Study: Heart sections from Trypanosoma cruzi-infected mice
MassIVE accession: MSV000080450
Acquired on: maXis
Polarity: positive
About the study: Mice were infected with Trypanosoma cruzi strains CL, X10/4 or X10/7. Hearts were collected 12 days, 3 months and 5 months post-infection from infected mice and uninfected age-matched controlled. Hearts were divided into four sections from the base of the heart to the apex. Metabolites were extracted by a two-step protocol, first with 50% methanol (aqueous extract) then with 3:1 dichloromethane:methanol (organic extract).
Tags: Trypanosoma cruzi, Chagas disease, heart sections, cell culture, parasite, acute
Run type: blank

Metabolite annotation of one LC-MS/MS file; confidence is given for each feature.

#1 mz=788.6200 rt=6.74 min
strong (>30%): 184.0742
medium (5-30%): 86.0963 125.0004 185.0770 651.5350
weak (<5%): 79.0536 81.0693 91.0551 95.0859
Lipid: PC 36:1 (C44H86NO8P, [M+H]+).
Assigned peaks: 86.0963 C5H12N+

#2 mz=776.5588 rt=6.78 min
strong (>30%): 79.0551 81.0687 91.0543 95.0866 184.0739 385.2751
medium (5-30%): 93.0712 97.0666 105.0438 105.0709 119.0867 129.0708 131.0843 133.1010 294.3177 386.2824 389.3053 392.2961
The ion is C45H79NO7P+. Likely class: Glycerophospholipids.
Assigned peaks: 389.3053 C25H41O3+ | 385.2751 C25H37O3+ | 294.3177 C20H40N+ | 133.1010 C10H13+ | 129.0708 C10H9+ | 119.0867 C9H11+ | 105.0709 C8H9+ | 95.0866 C7H11+ | 93.0712 C7H9+ | 91.0543 C7H7+ | 79.0551 C6H7+

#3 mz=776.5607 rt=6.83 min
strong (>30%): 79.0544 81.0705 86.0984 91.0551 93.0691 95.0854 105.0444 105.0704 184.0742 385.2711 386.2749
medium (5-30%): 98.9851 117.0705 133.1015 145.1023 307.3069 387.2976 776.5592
The ion is C45H79NO7P+.
Assigned peaks: 776.5592 C45H79NO7P+ precursor | 385.2711 C18H42O6P+ | 145.1023 C11H13+ | 133.1015 C10H13+ | 117.0705 C9H9+ | 105.0704 C8H9+ | 98.9851 H4O4P+ | 95.0854 C7H11+ | 93.0691 C7H9+ | 91.0551 C7H7+ | 81.0705 C6H9+ | 79.0544 C6H7+

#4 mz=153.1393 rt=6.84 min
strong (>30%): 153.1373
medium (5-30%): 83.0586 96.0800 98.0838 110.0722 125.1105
Unknown.

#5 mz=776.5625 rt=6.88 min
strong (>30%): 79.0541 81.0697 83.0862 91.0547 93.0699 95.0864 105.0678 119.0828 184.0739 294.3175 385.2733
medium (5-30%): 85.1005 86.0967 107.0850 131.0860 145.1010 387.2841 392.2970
The ion is C45H79NO7P+. Likely class: Glycerophospholipids.
Assigned peaks: 392.2970 C27H38NO+ | 294.3175 C20H40N+ | 145.1010 C11H13+ | 131.0860 C10H11+ | 107.0850 C8H11+ | 95.0864 C7H11+ | 93.0699 C7H9+ | 91.0547 C7H7+ | 86.0967 C5H12N+ | 85.1005 C6H13+ | 83.0862 C6H11+ | 81.0697 C6H9+ | 79.0541 C6H7+

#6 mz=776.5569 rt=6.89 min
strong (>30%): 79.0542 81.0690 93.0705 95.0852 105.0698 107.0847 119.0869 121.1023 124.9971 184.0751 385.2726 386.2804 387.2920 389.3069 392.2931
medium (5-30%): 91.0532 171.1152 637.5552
The ion is C45H79NO7P+. Likely class: Glycerophospholipids.
Assigned peaks: 637.5552 C43H73O3+ (loss of C2H6NO4P) | 389.3069 C25H41O3+ | 387.2920 C25H39O3+ | 386.2804 C21H41NO3P+ | 121.1023 C9H13+ | 119.0869 C9H11+ | 107.0847 C8H11+ | 105.0698 C8H9+ | 95.0852 C7H11+ | 93.0705 C7H9+ | 91.0532 C7H7+ | 81.0690 C6H9+ | 79.0542 C6H7+

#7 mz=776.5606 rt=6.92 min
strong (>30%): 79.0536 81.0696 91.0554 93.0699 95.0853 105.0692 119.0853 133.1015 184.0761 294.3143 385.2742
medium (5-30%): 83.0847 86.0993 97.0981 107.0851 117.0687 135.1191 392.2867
The ion is C45H79NO7P+. Likely class: Glycerophospholipids.
Assigned peaks: 294.3143 C20H40N+ | 133.1015 C10H13+ | 119.0853 C9H11+ | 107.0851 C8H11+ | 105.0692 C8H9+ | 95.0853 C7H11+ | 93.0699 C7H9+ | 91.0554 C7H7+ | 83.0847 C6H11+ | 81.0696 C6H9+ | 79.0536 C6H7+

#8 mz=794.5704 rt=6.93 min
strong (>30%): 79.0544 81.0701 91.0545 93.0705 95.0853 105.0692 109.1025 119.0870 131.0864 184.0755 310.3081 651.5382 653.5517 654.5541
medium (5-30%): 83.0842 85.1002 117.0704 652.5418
The ion is C45H81NO8P+. Likely class: Glycerophospholipids.
Assigned peaks: 653.5517 C43H73O4+ (loss of C2H8NO4P) | 131.0864 C10H11+ | 119.0870 C9H11+ | 117.0704 C9H9+ | 109.1025 C8H13+ | 105.0692 C8H9+ | 95.0853 C7H11+ | 93.0705 C7H9+ | 91.0545 C7H7+ | 85.1002 C6H13+ | 81.0701 C6H9+ | 79.0544 C6H7+

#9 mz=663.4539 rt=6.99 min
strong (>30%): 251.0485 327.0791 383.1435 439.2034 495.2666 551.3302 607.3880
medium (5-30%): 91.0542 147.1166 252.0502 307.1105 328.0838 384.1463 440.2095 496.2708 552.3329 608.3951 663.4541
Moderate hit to Tris(2,4-di-tert-butylphenyl)phosphate, CC(C)(C)c1ccc(OP(=O)(Oc2ccc(C(C)(C)C)cc2C(C)(C)C)Oc2ccc(C(C)(C)C)cc2C(C)(C)C)c(C(C)(C)C)c1; C42H63O4P as [M+H]+. The formula is firmer than the structure. Compound class: Organic phosphoric acids and derivatives.
Assigned peaks: 663.4541 C42H64O4P+ precursor | 607.3880 C38H56O4P+ (loss of C4H8) | 551.3302 C34H48O4P+ (loss of C8H16) | 495.2666 C30H40O4P+ (loss of C12H24) | 439.2034 C26H32O4P+ | 383.1435 C22H24O4P+

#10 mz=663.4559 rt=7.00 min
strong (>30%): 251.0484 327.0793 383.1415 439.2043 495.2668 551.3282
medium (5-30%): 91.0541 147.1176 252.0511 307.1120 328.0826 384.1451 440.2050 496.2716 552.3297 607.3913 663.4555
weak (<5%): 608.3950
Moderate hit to Tris(2,4-di-tert-butylphenyl)phosphate, CC(C)(C)c1ccc(OP(=O)(Oc2ccc(C(C)(C)C)cc2C(C)(C)C)Oc2ccc(C(C)(C)C)cc2C(C)(C)C)c(C(C)(C)C)c1; C42H63O4P as [M+H]+. The formula is firmer than the structure.
Assigned peaks: 663.4555 C42H64O4P+ precursor | 607.3913 C38H56O4P+ (loss of C4H8) | 551.3282 C34H48O4P+ (loss of C8H16) | 495.2668 C30H40O4P+ (loss of C12H24) | 439.2043 C26H32O4P+ | 383.1415 C22H24O4P+

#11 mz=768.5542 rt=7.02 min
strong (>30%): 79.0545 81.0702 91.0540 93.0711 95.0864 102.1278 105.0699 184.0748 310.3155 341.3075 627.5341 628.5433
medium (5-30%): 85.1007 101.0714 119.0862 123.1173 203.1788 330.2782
The ion is C43H79NO8P+. Likely class: Glycerophospholipids.
Assigned peaks: 628.5433 C37H75NO4P+ (loss of C6H4O4) | 627.5341 C41H71O4+ (loss of C2H8NO4P) | 341.3075 C21H41O3+ | 330.2782 C22H36NO+ | 203.1788 C15H23+ | 123.1173 C9H15+ | 119.0862 C9H11+ | 105.0699 C8H9+ | 102.1278 C6H16N+ | 95.0864 C7H11+ | 93.0711 C7H9+ | 91.0540 C7H7+ | 85.1007 C6H13+ | 81.0702 C6H9+ | 79.0545 C6H7+

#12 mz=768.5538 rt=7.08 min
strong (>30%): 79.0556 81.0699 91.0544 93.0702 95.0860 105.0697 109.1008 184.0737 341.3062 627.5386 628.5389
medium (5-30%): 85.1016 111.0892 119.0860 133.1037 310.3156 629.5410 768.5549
The ion is C43H79NO8P+. Likely class: Glycerophospholipids.
Assigned peaks: 768.5549 C43H79NO8P+ precursor | 627.5386 C41H71O4+ (loss of C2H8NO4P) | 341.3062 C21H41O3+ | 119.0860 C9H11+ | 109.1008 C8H13+ | 105.0697 C8H9+ | 95.0860 C7H11+ | 93.0702 C7H9+ | 91.0544 C7H7+ | 85.1016 C6H13+ | 81.0699 C6H9+ | 79.0556 C6H7+

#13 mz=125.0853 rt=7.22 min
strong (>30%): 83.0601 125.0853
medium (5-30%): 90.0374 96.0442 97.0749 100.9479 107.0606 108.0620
Unknown.

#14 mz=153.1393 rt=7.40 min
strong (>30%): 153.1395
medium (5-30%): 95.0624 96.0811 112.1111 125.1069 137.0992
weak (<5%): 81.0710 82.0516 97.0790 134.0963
The ion is C9H17N2+.
Assigned peaks: 153.1395 C9H17N2+ precursor | 125.1069 C7H13N2+ (loss of C2H4) | 112.1111 C7H14N+ (loss of C2H3N) | 96.0811 C6H10N+ (loss of C3H7N) | 81.0710 C6H9+ (loss of C3H8N2)

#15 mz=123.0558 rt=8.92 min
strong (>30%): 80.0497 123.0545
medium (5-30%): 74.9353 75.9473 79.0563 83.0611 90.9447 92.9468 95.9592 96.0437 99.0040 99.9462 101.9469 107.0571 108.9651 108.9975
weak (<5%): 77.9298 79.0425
C6H7N2O+; most likely C6H6N2O as [M+H]+. No structure assigned.
Possible structures for C6H6N2O [M+H]+ (probability): 30% Nicotinamide, NC(=O)c1cccnc1 | 29% Isonicotinamide, NC(=O)c1ccncc1 | 4% 5H-imidazo[2,1-b][1,3]oxazine, C1=COc2nccn2C1 | 37% other
Assigned peaks: 123.0545 C6H7N2O+ precursor | 96.0437 C5H6NO+ (loss of HCN) | 80.0497 C5H6N+ (loss of HNCO)

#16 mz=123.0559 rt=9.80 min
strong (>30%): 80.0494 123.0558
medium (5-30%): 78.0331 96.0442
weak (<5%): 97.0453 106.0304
Nicotinamide, NC(=O)c1cccnc1; C6H6N2O, [M+H]+. No standard was run. Likely class: Pyridines and derivatives.
Possible structures for C6H6N2O [M+H]+ (probability): 90% Nicotinamide, NC(=O)c1cccnc1 | 10% other
Assigned peaks: 123.0558 C6H7N2O+ precursor | 96.0442 C5H6NO+ (loss of HCN) | 80.0494 C5H6N+ (loss of HNCO) | 78.0331 C5H4N+ (loss of CH3NO)

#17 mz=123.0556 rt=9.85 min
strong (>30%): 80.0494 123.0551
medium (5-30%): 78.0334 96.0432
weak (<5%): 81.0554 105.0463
Nicotinamide, NC(=O)c1cccnc1; C6H6N2O, [M+H]+. No standard was run.
Possible structures for C6H6N2O [M+H]+ (probability): 90% Nicotinamide, NC(=O)c1cccnc1 | 10% other
Assigned peaks: 123.0551 C6H7N2O+ precursor | 80.0494 C5H6N+ (loss of HNCO) | 78.0334 C5H4N+ (loss of CH3NO)

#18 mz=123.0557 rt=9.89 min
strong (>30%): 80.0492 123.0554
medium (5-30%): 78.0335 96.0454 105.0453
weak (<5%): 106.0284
Nicotinamide, NC(=O)c1cccnc1; C6H6N2O, [M+H]+. No standard was run. Likely class: Pyridines and derivatives.
Possible structures for C6H6N2O [M+H]+ (probability): 90% Nicotinamide, NC(=O)c1cccnc1 | 10% other
Assigned peaks: 123.0554 C6H7N2O+ precursor | 105.0453 C6H5N2+ (loss of H2O) | 96.0454 C5H6NO+ (loss of HCN) | 80.0492 C5H6N+ (loss of HNCO) | 78.0335 C5H4N+ (loss of CH3NO)

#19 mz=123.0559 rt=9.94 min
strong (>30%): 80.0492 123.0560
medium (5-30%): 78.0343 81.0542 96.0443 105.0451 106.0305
Nicotinamide, NC(=O)c1cccnc1; C6H6N2O, [M+H]+. No standard was run.
Possible structures for C6H6N2O [M+H]+ (probability): 90% Nicotinamide, NC(=O)c1cccnc1 | 10% other
Assigned peaks: 123.0560 C6H7N2O+ precursor | 105.0451 C6H5N2+ (loss of H2O) | 96.0443 C5H6NO+ (loss of HCN) | 80.0492 C5H6N+ (loss of HNCO) | 78.0343 C5H4N+ (loss of CH3NO)

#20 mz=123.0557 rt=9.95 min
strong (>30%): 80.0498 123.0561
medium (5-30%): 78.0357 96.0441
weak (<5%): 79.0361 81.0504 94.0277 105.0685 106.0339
Nicotinamide, NC(=O)c1cccnc1; C6H6N2O, [M+H]+. No standard was run. Likely class: Pyridines and derivatives.
Possible structures for C6H6N2O [M+H]+ (probability): 90% Nicotinamide, NC(=O)c1cccnc1 | 10% other
Assigned peaks: 123.0561 C6H7N2O+ precursor | 96.0441 C5H6NO+ (loss of HCN) | 80.0498 C5H6N+ (loss of HNCO)
